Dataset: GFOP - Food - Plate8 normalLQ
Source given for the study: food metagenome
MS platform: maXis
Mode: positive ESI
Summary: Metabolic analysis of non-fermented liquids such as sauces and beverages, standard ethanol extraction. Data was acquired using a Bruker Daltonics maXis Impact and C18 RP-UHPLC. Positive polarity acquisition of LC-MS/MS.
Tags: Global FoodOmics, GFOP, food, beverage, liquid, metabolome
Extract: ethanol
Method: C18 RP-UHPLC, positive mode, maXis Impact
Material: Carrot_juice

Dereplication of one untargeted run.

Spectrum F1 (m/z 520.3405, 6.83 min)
184.0733	999	C5H15NO4P+
104.1069	216	C5H14NO+
520.3414	180	precursor
124.9999	67	C2H6O4P+
185.0766	63
86.0965	48	C5H12N+
502.3295	37
337.2732	30
258.1103	27
-> Lipid: LPC 18:2 (C26H50NO7P, [M+H]+).

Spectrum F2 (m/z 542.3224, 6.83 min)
483.2493	999	C23H41NaO7P+
484.2543	252
104.1070	232	C5H14NO+
542.3196	195	precursor
146.9815	165	C2H5NaO4P+
337.2737	129	C21H37O3+
485.2577	62
86.0973	50
337.2047	40
338.2791	33
157.1190	30
439.2254	27
-> C26H50NNaO7P+; most likely C26H50NO7P as [M+Na]+. No structure assigned. Likely class: Glycerophospholipids. Confidence 0.99.

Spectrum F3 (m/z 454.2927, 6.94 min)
313.2739	999	C19H37O3+
314.2773	221
282.2792	141	C18H36NO+
155.0099	32
283.2838	30
315.2790	23
-> Fragments are those of a lysophosphatidylethanolamine. Mass fits LPE 16:0, C21H44NO7P, as [M+H]+.

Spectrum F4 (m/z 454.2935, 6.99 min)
313.2739	999	C19H37O3+
314.2764	200
282.2788	168	C18H36NO+
283.2813	35
155.0105	34
85.1004	28
315.2808	23
-> LPE 16:0, C21H44NO7P, [M+H]+; lysophosphatidylethanolamine by its class-specific fragments. Branching and the place of the chain on the backbone are not determined.

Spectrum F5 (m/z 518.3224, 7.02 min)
459.2483	999	C21H41NaO7P+
104.1069	331	C5H14NO+
313.2736	246	C19H37O3+
460.2528	232
146.9810	190	C2H5NaO4P+
518.3219	138	precursor
314.2775	55
478.3285	46
461.2544	41
184.0732	41
479.3336	28
86.0965	24	C5H12N+
105.1080	24
415.2192	23
-> Tentative: LPC 16:0 (C24H50NO7P, [M+Na]+).

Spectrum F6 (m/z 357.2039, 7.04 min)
257.1512	999	C15H22NaO2+
119.0852	983	C9H11+
133.1007	961	C10H13+
189.1636	587	C14H21+
175.1484	586	C13H19+
121.1008	483	C9H13+
147.1168	448	C11H15+
175.1117	438	C12H15O+
217.1591	423	C15H21O+
105.0690	319	C8H9+
161.0956	229	C11H13O+
157.1012	219	C12H13+
107.0847	211	C8H11+
177.1270	175	C12H17O+
-> C20H30NaO4+; most likely C20H30O4 as [M+Na]+. No structure assigned. Confidence 0.90.
Candidates for C20H30O4 [M+Na]+, with the chance of each: Crispanone, CC=C(C)C(=O)OC1C=C(C)CCC2(O)C(C(C)C)CC(=O)C12C 0.18; Lapidine, CC=C(C)C(=O)OC1CC(C)=CC(=O)C2(C)CCC(O)(C(C)C)C12 0.09; something else 0.73

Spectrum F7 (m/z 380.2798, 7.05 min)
119.0846	999	C9H11+
189.1641	981	C14H21+
217.1590	750	C15H21O+
121.1009	746	C9H13+
133.1008	567	C10H13+
175.1486	566	C13H19+
157.1025	440
147.1170	424	C11H15+
175.1127	409
125.0967	355	C8H13O+
161.0947	334
235.1681	321	C15H23O2+
105.0695	293	C8H9+
177.1269	223	C12H17O+
-> C22H38NO4+; most likely C22H34O4 as [M+NH4]+. No structure assigned. Confidence 0.95.

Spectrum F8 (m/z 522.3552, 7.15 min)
184.0730	999	C5H15NO4P+
522.3552	273	precursor
104.1068	190	C5H14NO+
124.9994	59	C2H6O4P+
504.3459	52	C26H51NO6P+
185.0754	45
339.2893	43	C21H39O3+
86.0972	43	C5H12N+
258.1089	37
-> [M+H]+ of LPC 18:1, C26H52NO7P (rule-based lipid annotation).

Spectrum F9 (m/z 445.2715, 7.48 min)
155.0101	999	C3H8O5P+
183.0412	659	C5H12O5P+
98.9844	315	H4O4P+
156.0124	54
131.0867	36
324.3306	33
-> The ion is C23H42O6P+. This ion alone may not settle the call. Confidence 0.96.

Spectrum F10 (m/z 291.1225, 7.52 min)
133.0646	999	C9H9O+
191.0700	443	C11H11O3+
83.0494	439	C5H7O+
118.0412	144	C8H6O+•
105.0694	141	C8H9+
161.0602	111	C10H9O2+
134.0686	102
192.0755	73
103.0538	70	C8H7+
176.0455	62
209.0800	40	C11H13O4+
115.0551	40
137.0607	40
146.0352	37
-> The ion is C16H19O5+. Confidence 0.97.
Candidates for C16H18O5 [M+H]+, with the chance of each: CC=C(C)C(=O)OCC=Cc1cc(OC)c2c(c1)OCO2 (in silico) 0.10; CC=C(C)C(=O)OC(=CC)c1cc(OC)c2c(c1)OCO2 (in silico) 0.05; COc1cc(C=CCOC(=O)C=C(C)C)cc2c1OCO2 (in silico) 0.04; something else 0.81

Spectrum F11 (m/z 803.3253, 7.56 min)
291.1228	999	C16H19O5+
413.1570	509
313.1043	429	C16H18NaO5+
83.0492	409	C5H7O+
292.1259	180
414.1602	134
314.1077	85
331.1147	40	C16H20NaO6+
84.0531	25
293.1285	25
415.1644	23
-> The ion is C42H52NaO14+. Likely class: Benzodioxoles. Confidence 0.91.

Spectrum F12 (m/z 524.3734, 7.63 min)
184.0730	999	C5H15NO4P+
524.3710	267	precursor
104.1067	209	C5H14NO+
185.0765	65
506.3612	57	C26H53NO6P+
341.3051	51	C21H41O3+
124.9995	49	C2H6O4P+
258.1102	34
86.0962	26
-> LPC 18:0, C26H54NO7P, [M+H]+; lysophosphatidylcholine by its class-specific fragments.
